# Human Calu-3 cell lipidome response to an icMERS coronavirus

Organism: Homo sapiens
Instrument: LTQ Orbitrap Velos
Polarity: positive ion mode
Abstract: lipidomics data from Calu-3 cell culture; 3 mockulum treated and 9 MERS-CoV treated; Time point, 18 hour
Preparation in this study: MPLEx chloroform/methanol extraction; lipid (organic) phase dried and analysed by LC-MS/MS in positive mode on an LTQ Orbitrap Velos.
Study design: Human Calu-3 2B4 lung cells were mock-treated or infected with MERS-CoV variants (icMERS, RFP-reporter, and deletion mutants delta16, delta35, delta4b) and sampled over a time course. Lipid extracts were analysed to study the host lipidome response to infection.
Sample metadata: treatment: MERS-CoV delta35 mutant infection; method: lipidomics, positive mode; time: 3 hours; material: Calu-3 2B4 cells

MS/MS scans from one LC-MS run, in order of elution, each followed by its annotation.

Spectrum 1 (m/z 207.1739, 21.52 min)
91.0538 4 C7H7+ loss of C7H16O
93.0696 4 C7H9+ loss of C7H14O
95.0852 18 C7H11+ loss of C7H12O
105.0696 4 C8H9+ loss of C6H14O
107.0853 7 C8H11+ loss of C6H12O
109.1009 16 C8H13+ loss of C6H10O
111.0803 4 C7H11O+ loss of C7H12
119.0855 7 C9H11+ loss of C5H12O
121.1010 7 C9H13+ loss of C5H10O
123.0803 4 C8H11O+ loss of C6H12
123.1167 6 C9H15+ loss of C5H8O
133.1011 12 C10H13+ loss of C4H10O
135.1169 4 C10H15+ loss of C4H8O
137.0959 6 C9H13O+ loss of C5H10
147.1168 8 C11H15+ loss of C3H8O
149.1325 4 C11H17+ loss of C3H6O
151.1116 5 C10H15O+ loss of C4H8
161.1325 4 C12H17+ loss of C2H6O
163.1479 4 C12H19+ loss of C2H4O
165.1137 5
189.1637 34 C14H21+ loss of H2O
207.1742 100 C14H23O+ precursor
Annotation?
Likely formula C14H22O ([M+H]+, ion C14H23O+).

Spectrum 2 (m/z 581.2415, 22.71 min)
147.1173 4
239.0474 5
295.1100 3
337.0244 22
338.0277 2
393.0872 39 C14H11F2N8O4+ loss of C14H20
394.0905 6
469.1188 18 C20H15F2N8O4+ loss of C8H16
470.1219 4
525.1812 86 C24H23F2N8O4+ loss of C4H8
526.1846 23
581.2437 100 C28H31F2N8O4+ precursor
What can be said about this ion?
Precursor ion composition C28H31F2N8O4+; no structure assigned.

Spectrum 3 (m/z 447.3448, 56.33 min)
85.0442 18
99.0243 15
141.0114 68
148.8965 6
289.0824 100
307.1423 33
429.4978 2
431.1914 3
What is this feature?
Not annotated.

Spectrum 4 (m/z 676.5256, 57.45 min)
313.2691 21
364.2591 100 C22H36O4+•
392.3257 4
658.5617 12
Best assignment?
Composition C37H75NO7P+; not identified further.

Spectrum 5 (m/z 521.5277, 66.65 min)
95.0852 23 C7H11+
97.1009 18 C7H13+
103.0751 4 C5H11O2+
109.1009 17 C8H13+
111.1166 11 C8H15+
121.1009 5 C9H13+
123.1167 12 C9H15+
125.0960 5 C8H13O+
125.1322 4 C9H17+
135.1168 7 C10H15+
137.1323 7 C10H17+
139.1117 7 C9H15O+
149.1323 8 C11H17+
153.1274 6 C10H17O+
163.1481 5 C12H19+
167.1428 4 C11H19O+
177.1636 4 C13H21+
181.1586 4 C12H21O+
191.1794 3 C14H23+
447.4561 4 C31H59O+ loss of C4H10O
467.4821 60 C31H63O2+ loss of C4H6
521.5294 100 C35H69O2+ precursor
What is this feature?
Tentative composition C35H69O2+. Another ion of the same compound would help confirm this.

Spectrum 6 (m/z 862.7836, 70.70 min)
93.0695 14 C7H9+
95.0852 100 C7H11+
97.1009 43 C7H13+
107.0852 14 C8H11+
109.1009 59 C8H13+
111.1167 20 C8H15+
121.1010 43 C9H13+
123.1166 34 C9H15+
135.1167 45 C10H15+
137.1324 20 C10H17+
149.1323 24 C11H17+
151.1479 12 C11H19+
163.1481 10 C12H19+
247.2417 14 C18H31+
265.2523 32 C18H33O+
549.4871 9 C35H65O4+
563.5032 94 C36H67O4+
575.5036 12 C37H67O4+
577.5178 22 C37H69O4+
589.5186 25 C38H69O4+
591.5339 15 C38H71O4+
603.5342 20 C39H71O4+
Which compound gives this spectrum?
triacylglycerol; TG 51:2; C54H100O6; [M+NH4]+.

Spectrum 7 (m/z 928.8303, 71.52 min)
93.0694 17 C7H9+
95.0852 50 C7H11+
97.1009 16 C7H13+
107.0853 16 C8H11+
109.1009 36 C8H13+
121.1010 29 C9H13+
123.1167 17 C9H15+
135.1168 23 C10H15+
163.1480 16 C12H19+
265.2520 20 C18H33O+
289.2524 21 C20H33O+
578.5215 24
580.5376 23
604.5363 15
605.5503 45 C39H73O4+
606.5532 80
627.5336 39 C41H71O4+
628.5375 78
629.5496 46 C41H73O4+
630.5538 100
655.5659 17 C43H75O4+
656.5685 44
What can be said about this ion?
[M+NH4]+ of TG 56:4, C59H106O6 (rule-based lipid annotation).

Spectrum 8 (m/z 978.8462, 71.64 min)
91.0538 51 C7H7+
93.0695 39 C7H9+
95.0851 100 C7H11+
97.1008 38 C7H13+
105.0696 31 C8H9+
107.0852 25 C8H11+
109.1009 58 C8H13+
111.1165 16 C8H15+
117.0695 37 C9H9+
119.0853 34 C9H11+
121.1011 40 C9H13+
123.1165 24 C9H15+
129.0696 27 C10H9+
131.0853 44 C10H11+
133.1011 22 C10H13+
135.1168 29 C10H15+
143.0854 21 C11H11+
145.1010 33 C11H13+
157.1007 18 C12H13+
159.1167 17 C12H15+
171.1165 19 C13H15+
633.5821 57 C41H77O4+
Identity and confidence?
Likely formula C63H108O6 ([M+NH4]+, ion C63H112NO6+).

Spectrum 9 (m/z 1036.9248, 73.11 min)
91.0540 15 C7H7+
95.0852 32 C7H11+
97.1011 15 C7H13+
109.1009 20 C8H13+
117.0695 16 C9H9+
119.0850 15 C9H11+
121.1010 20 C9H13+
123.1164 13 C9H15+
131.0851 18 C10H11+
133.1009 18 C10H13+
135.1169 17 C10H15+
145.1010 18 C11H13+
147.1169 14 C11H15+
159.1167 11 C12H15+
173.1328 11 C13H17+
201.1633 17 C15H21+
295.2416 12 C22H31+
313.2515 22 C22H33O+
425.3978 11 C27H53O3+
651.5322 46 C43H71O4+
689.6434 100 C45H85O4+
737.6442 44 C49H85O4+
Which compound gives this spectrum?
Tentative composition C67H122NO6+.
